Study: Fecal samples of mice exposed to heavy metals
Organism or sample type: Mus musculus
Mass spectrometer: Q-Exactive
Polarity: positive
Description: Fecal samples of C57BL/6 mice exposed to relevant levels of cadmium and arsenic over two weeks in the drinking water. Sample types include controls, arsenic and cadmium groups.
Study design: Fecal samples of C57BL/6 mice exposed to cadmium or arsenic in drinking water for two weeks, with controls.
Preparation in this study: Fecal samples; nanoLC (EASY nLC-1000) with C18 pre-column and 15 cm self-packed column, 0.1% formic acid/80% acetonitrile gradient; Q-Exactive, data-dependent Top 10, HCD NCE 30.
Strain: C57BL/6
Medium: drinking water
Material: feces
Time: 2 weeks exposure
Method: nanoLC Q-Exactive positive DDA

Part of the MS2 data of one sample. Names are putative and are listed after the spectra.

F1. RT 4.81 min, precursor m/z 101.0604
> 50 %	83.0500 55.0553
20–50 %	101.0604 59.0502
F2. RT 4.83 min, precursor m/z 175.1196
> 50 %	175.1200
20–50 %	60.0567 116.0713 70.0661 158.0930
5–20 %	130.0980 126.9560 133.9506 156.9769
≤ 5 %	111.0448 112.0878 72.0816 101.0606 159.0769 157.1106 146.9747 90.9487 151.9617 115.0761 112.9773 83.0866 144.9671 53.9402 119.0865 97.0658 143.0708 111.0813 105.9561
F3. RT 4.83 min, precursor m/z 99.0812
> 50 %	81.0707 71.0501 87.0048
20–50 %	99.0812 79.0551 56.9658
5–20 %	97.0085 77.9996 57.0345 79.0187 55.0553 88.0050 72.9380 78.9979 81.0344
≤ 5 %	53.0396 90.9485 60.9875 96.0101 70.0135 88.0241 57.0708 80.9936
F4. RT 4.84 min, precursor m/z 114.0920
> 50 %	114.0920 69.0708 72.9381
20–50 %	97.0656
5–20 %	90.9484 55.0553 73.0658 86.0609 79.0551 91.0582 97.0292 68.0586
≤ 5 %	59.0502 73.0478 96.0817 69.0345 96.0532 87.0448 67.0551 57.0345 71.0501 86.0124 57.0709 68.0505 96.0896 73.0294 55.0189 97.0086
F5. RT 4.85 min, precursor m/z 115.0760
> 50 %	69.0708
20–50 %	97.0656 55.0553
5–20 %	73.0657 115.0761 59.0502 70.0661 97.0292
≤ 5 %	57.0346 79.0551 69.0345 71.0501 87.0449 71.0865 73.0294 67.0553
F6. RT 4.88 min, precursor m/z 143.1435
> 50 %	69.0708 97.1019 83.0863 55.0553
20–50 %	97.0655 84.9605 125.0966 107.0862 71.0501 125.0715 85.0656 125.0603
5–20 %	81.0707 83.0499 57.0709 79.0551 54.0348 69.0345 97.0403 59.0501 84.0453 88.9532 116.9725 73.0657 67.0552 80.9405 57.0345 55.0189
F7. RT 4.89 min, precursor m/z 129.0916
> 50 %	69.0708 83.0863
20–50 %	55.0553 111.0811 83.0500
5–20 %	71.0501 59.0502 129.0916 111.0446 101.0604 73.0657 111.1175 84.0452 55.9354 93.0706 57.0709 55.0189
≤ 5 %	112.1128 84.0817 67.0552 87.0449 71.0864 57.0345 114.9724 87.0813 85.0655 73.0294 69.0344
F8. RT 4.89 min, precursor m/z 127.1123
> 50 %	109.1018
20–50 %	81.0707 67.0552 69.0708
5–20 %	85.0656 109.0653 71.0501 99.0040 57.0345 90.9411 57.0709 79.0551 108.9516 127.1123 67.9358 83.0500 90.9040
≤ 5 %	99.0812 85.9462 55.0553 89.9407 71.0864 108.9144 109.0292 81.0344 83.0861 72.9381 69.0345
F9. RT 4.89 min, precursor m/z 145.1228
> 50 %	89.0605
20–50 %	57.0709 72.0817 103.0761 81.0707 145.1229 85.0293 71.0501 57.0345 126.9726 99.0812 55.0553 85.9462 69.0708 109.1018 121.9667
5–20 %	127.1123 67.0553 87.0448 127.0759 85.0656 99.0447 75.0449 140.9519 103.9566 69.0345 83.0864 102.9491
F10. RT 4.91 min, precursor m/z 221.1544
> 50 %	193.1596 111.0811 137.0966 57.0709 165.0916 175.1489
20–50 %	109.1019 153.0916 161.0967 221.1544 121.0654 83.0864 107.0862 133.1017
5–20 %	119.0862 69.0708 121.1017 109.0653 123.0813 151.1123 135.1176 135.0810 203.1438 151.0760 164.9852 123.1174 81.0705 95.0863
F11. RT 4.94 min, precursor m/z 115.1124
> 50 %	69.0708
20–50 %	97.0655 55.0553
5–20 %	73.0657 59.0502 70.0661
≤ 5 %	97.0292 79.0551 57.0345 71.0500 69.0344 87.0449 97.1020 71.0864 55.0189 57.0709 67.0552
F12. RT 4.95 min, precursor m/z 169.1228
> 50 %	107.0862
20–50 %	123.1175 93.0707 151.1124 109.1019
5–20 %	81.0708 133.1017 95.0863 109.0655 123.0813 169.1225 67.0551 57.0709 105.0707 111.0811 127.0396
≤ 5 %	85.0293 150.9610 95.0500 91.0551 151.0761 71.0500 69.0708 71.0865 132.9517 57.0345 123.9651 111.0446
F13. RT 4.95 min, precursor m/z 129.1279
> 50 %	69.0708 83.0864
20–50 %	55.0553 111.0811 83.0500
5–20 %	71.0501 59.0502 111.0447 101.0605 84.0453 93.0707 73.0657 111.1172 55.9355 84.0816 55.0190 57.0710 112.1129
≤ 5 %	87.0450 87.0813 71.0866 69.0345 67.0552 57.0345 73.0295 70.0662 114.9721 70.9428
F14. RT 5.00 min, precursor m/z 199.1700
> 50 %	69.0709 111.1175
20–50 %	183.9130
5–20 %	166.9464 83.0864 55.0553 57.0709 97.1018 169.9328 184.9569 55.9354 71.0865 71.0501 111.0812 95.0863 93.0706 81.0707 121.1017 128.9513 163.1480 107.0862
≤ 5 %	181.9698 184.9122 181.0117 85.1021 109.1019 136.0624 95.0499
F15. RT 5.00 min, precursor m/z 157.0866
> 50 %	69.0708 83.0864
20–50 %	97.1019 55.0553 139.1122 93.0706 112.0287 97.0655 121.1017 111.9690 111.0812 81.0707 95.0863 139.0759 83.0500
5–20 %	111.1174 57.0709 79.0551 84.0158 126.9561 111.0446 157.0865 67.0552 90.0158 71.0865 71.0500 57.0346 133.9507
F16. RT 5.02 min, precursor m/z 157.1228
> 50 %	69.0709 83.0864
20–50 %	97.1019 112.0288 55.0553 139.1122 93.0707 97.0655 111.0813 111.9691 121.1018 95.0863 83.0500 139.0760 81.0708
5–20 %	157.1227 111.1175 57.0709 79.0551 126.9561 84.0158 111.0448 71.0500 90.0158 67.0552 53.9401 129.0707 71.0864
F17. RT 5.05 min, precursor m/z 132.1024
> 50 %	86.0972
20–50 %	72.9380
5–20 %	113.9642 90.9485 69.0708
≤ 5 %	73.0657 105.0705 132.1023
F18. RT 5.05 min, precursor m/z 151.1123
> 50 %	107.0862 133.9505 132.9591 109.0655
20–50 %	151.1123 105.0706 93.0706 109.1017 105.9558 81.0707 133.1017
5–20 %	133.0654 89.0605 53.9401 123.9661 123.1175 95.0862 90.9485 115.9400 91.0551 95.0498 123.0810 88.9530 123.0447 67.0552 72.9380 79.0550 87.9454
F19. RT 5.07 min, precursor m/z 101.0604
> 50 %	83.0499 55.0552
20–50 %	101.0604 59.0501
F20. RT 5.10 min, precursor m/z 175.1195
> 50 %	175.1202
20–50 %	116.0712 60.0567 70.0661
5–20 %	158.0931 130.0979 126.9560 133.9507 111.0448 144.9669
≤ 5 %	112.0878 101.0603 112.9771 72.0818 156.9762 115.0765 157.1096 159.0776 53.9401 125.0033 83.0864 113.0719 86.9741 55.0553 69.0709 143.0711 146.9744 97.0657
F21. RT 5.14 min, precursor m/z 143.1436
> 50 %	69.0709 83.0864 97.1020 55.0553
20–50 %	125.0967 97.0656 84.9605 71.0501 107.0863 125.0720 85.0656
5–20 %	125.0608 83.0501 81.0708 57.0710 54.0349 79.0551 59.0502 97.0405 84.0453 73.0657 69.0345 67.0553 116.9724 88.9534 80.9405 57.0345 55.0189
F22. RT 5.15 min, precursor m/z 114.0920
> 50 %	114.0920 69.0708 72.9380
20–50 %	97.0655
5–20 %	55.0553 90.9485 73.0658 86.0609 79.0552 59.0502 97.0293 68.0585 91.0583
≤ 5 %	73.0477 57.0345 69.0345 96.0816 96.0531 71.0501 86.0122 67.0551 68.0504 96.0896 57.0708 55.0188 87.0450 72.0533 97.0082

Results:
F1 (101.0604): Composition C5H9O2+; not identified further. Class: Lactones.
Peak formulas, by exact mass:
  101.0604 = precursor
  83.0500 = C5H7O+
  59.0502 = C3H7O+
  55.0553 = C4H7+
F2 (175.1196): Level 3: C6H14N4O2 | [M+H]+ | Arginine or isomer | N=C(N)NCCCC(N)C(=O)O. (Organic acids and derivatives / Carboxylic acids and derivatives).
Peak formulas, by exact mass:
  175.1200 = precursor
  158.0930 = C6H12N3O2+
  130.0980 = C5H12N3O+
  116.0713 = C5H10NO2+
  112.0878 = C5H10N3+
  72.0816 = C4H10N+
  70.0661 = C4H8N+
F3 (99.0812): Composition C6H11O+; not identified further.
Peak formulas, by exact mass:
  99.0812 = precursor
  81.0707 = C6H9+
  71.0501 = C4H7O+
  57.0345 = C3H5O+
  55.0553 = C4H7+
  53.0396 = C4H5+
F4 (114.0920): Composition C6H12NO+; not identified further.
Peak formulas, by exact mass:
  114.0920 = precursor
  97.0656 = C6H9O+
  96.0817 = C6H10N+
  86.0609 = C4H8NO+
  79.0551 = C6H7+
  73.0658 = C4H9O+
  69.0708 = C5H9+
  69.0345 = C4H5O+
  67.0551 = C5H7+
  59.0502 = C3H7O+
  55.0553 = C4H7+
F5 (115.0760): Likely formula C6H10O2 ([M+H]+, ion C6H11O2+). Class: Lactones.
Peak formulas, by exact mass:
  115.0761 = precursor
  97.0656 = C6H9O+
  73.0657 = C4H9O+
  69.0708 = C5H9+
  59.0502 = C3H7O+
  55.0553 = C4H7+
F6 (143.1435): Likely formula C9H18O ([M+H]+, ion C9H19O+).
Peak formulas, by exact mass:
  97.1019 = C7H13+
  85.0656 = C5H9O+
  83.0863 = C6H11+
  81.0707 = C6H9+
  73.0657 = C4H9O+
  71.0501 = C4H7O+
  69.0708 = C5H9+
  67.0552 = C5H7+
  59.0501 = C3H7O+
  57.0709 = C4H9+
  57.0345 = C3H5O+
  55.0553 = C4H7+
F7 (129.0916): Likely formula C7H12O2 ([M+H]+, ion C7H13O2+).
Peak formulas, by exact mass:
  129.0916 = precursor
  111.0811 = C7H11O+
  101.0604 = C5H9O2+
  93.0706 = C7H9+
  83.0863 = C6H11+
  83.0500 = C5H7O+
  73.0657 = C4H9O+
  71.0501 = C4H7O+
  69.0708 = C5H9+
  67.0552 = C5H7+
  59.0502 = C3H7O+
  57.0709 = C4H9+
  55.0553 = C4H7+
  55.0189 = C3H3O+
F8 (127.1123): Composition C8H15O+; not identified further.
Peak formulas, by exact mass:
  127.1123 = precursor
  109.1018 = C8H13+
  99.0812 = C6H11O+
  85.0656 = C5H9O+
  83.0500 = C5H7O+
  81.0707 = C6H9+
  79.0551 = C6H7+
  71.0501 = C4H7O+
  69.0708 = C5H9+
  67.0552 = C5H7+
  57.0709 = C4H9+
  57.0345 = C3H5O+
  55.0553 = C4H7+
F9 (145.1228): Likely formula C8H16O2 ([M+H]+, ion C8H17O2+).
Candidates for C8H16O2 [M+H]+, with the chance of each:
  octanoate, CCCCCCCC(=O)O, p=0.40
  5-Methylheptanoic acid, CCC(C)CCCC(=O)O, p=0.12
  2-propylpent-1-ene-1,1-diolate, CCCC(CCC)=C(O)O, p=0.09
  6-Methylheptanoic acid, CC(C)CCCCC(=O)O, p=0.08
  2-Methylheptanoic acid, CCCCCC(C)C(=O)O, p=0.05
  not listed, p=0.26
Peak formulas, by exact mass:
  145.1229 = precursor
  127.1123 = C8H15O+
  109.1018 = C8H13+
  103.0761 = C5H11O2+
  99.0812 = C6H11O+
  87.0448 = C4H7O2+
  85.0656 = C5H9O+
  83.0864 = C6H11+
  81.0707 = C6H9+
  75.0449 = C3H7O2+
  71.0501 = C4H7O+
  69.0708 = C5H9+
  69.0345 = C4H5O+
  67.0553 = C5H7+
  57.0709 = C4H9+
  57.0345 = C3H5O+
  55.0553 = C4H7+
F10 (221.1544): Composition C14H21O2+; not identified further.
Peak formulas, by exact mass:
  221.1544 = precursor
  203.1438 = C14H19O+
  193.1596 = C13H21O+
  175.1489 = C13H19+
  165.0916 = C10H13O2+
  161.0967 = C11H13O+
  153.0916 = C9H13O2+
  151.1123 = C10H15O+
  151.0760 = C9H11O2+
  137.0966 = C9H13O+
  135.1176 = C10H15+
  135.0810 = C9H11O+
  133.1017 = C10H13+
  123.1174 = C9H15+
  123.0813 = C8H11O+
  121.1017 = C9H13+
  121.0654 = C8H9O+
  119.0862 = C9H11+
  111.0811 = C7H11O+
  109.1019 = C8H13+
  109.0653 = C7H9O+
  107.0862 = C8H11+
  95.0863 = C7H11+
  83.0864 = C6H11+
  81.0705 = C6H9+
  69.0708 = C5H9+
  57.0709 = C4H9+
F11 (115.1124): Likely formula C7H14O ([M+H]+, ion C7H15O+). Class: Organooxygen compounds.
Peak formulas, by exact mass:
  73.0657 = C4H9O+
  69.0708 = C5H9+
  59.0502 = C3H7O+
  55.0553 = C4H7+
F12 (169.1228): Likely formula C10H16O2 ([M+H]+, ion C10H17O2+).
Peak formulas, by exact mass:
  169.1225 = precursor
  151.1124 = C10H15O+
  133.1017 = C10H13+
  123.1175 = C9H15+
  123.0813 = C8H11O+
  111.0811 = C7H11O+
  109.1019 = C8H13+
  109.0655 = C7H9O+
  107.0862 = C8H11+
  105.0707 = C8H9+
  95.0863 = C7H11+
  95.0500 = C6H7O+
  93.0707 = C7H9+
  91.0551 = C7H7+
  85.0293 = C4H5O2+
  81.0708 = C6H9+
  67.0551 = C5H7+
  57.0709 = C4H9+
F13 (129.1279): Likely formula C8H16O ([M+H]+, ion C8H17O+).
Candidates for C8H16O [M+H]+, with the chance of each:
  1-Octen-3-ol, C=CC(O)CCCCC, p=0.11
  3,4-dimethylhexanal, CCC(C)C(C)CC=O, p=0.03
  not listed, p=0.86
Peak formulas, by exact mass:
  111.1172 = C8H15+
  87.0813 = C5H11O+
  83.0864 = C6H11+
  73.0657 = C4H9O+
  71.0866 = C5H11+
  71.0501 = C4H7O+
  69.0708 = C5H9+
  59.0502 = C3H7O+
  57.0710 = C4H9+
  55.0553 = C4H7+
F14 (199.1700): Composition C12H23O2+; not identified further.
Candidates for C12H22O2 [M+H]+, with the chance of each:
  5-Dodecanolide, CCCCCCCC1CCCC(=O)O1, p=0.10
  Citronellyl acetate, CC(=O)OCCC(C)CCC=C(C)C, p=0.07
  not listed, p=0.83
Peak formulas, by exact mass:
  121.1017 = C9H13+
  111.1175 = C8H15+
  111.0812 = C7H11O+
  107.0862 = C8H11+
  97.1018 = C7H13+
  95.0863 = C7H11+
  93.0706 = C7H9+
  85.1021 = C6H13+
  83.0864 = C6H11+
  81.0707 = C6H9+
  71.0865 = C5H11+
  71.0501 = C4H7O+
  69.0709 = C5H9+
  57.0709 = C4H9+
  55.0553 = C4H7+
F15 (157.0866): Composition C8H13O3+; not identified further.
Peak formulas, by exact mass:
  157.0865 = precursor
  139.0759 = C8H11O2+
  111.0812 = C7H11O+
  111.0446 = C6H7O2+
  97.0655 = C6H9O+
  95.0863 = C7H11+
  93.0706 = C7H9+
  83.0864 = C6H11+
  83.0500 = C5H7O+
  81.0707 = C6H9+
  79.0551 = C6H7+
  71.0865 = C5H11+
  71.0500 = C4H7O+
  69.0708 = C5H9+
  67.0552 = C5H7+
  57.0709 = C4H9+
  57.0346 = C3H5O+
  55.0553 = C4H7+
F16 (157.1228): Likely formula C9H16O2 ([M+H]+, ion C9H17O2+).
Candidates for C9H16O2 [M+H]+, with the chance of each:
  Hept-trans-2-en-1-yl acetate, CCCCC=CCOC(C)=O, p=0.06
  hex-2-en-1-yl propanoate, CCCC=CCOC(=O)CC, p=0.05
  Delta-nonalactone, CCCCC1CCCC(=O)O1, p=0.05
  Allyl hexanoate, C=CCOC(=O)CCCCC, p=0.03
  not listed, p=0.81
Peak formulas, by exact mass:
  157.1227 = precursor
  139.1122 = C9H15O+
  121.1018 = C9H13+
  111.1175 = C8H15+
  111.0813 = C7H11O+
  97.1019 = C7H13+
  97.0655 = C6H9O+
  95.0863 = C7H11+
  93.0707 = C7H9+
  83.0864 = C6H11+
  83.0500 = C5H7O+
  81.0708 = C6H9+
  79.0551 = C6H7+
  71.0864 = C5H11+
  71.0500 = C4H7O+
  69.0709 = C5H9+
  67.0552 = C5H7+
  57.0709 = C4H9+
  55.0553 = C4H7+
F17 (132.1024): Likely formula C6H13NO2 ([M+H]+, ion C6H14NO2+). Class: Carboxylic acids and derivatives.
Candidates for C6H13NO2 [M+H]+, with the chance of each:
  Leucine, CC(C)CC(N)C(=O)O, p=0.25
  Isoleucine, CCC(C)C(N)C(=O)O, p=0.11
  Norleucine, CCCCC(N)C(=O)O, p=0.03
  not listed, p=0.61
Peak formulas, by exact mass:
  132.1023 = precursor
  86.0972 = C5H12N+
  73.0657 = C4H9O+
  69.0708 = C5H9+
F18 (151.1123): Composition C10H15O+; not identified further.
Peak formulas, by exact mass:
  151.1123 = precursor
  133.1017 = C10H13+
  123.1175 = C9H15+
  123.0810 = C8H11O+
  109.1017 = C8H13+
  109.0655 = C7H9O+
  107.0862 = C8H11+
  105.0706 = C8H9+
  95.0862 = C7H11+
  95.0498 = C6H7O+
  93.0706 = C7H9+
  91.0551 = C7H7+
  81.0707 = C6H9+
  79.0550 = C6H7+
  67.0552 = C5H7+
F19 (101.0604): Composition C5H9O2+; not identified further. Class: Lactones.
Peak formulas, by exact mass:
  101.0604 = precursor
  83.0499 = C5H7O+
  59.0501 = C3H7O+
  55.0552 = C4H7+
F20 (175.1195): Level 3: C6H14N4O2 | [M+H]+ | Arginine or isomer | N=C(N)NCCCC(N)C(=O)O. Belongs to Organic acids and derivatives / Carboxylic acids and derivatives.
Peak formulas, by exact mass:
  175.1202 = precursor
  158.0931 = C6H12N3O2+
  157.1096 = C6H13N4O+
  130.0979 = C5H12N3O+
  116.0712 = C5H10NO2+
  112.0878 = C5H10N3+
  72.0818 = C4H10N+
  70.0661 = C4H8N+
F21 (143.1436): Likely formula C9H18O ([M+H]+, ion C9H19O+).
Peak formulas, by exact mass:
  97.1020 = C7H13+
  85.0656 = C5H9O+
  83.0864 = C6H11+
  81.0708 = C6H9+
  73.0657 = C4H9O+
  71.0501 = C4H7O+
  69.0709 = C5H9+
  67.0553 = C5H7+
  59.0502 = C3H7O+
  57.0710 = C4H9+
  57.0345 = C3H5O+
  55.0553 = C4H7+
F22 (114.0920): Composition C6H12NO+; not identified further.
Peak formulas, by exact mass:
  114.0920 = precursor
  97.0655 = C6H9O+
  96.0816 = C6H10N+
  86.0609 = C4H8NO+
  79.0552 = C6H7+
  73.0658 = C4H9O+
  71.0501 = C4H7O+
  69.0708 = C5H9+
  69.0345 = C4H5O+
  68.0504 = C4H6N+
  67.0551 = C5H7+
  59.0502 = C3H7O+
  57.0345 = C3H5O+
  55.0553 = C4H7+
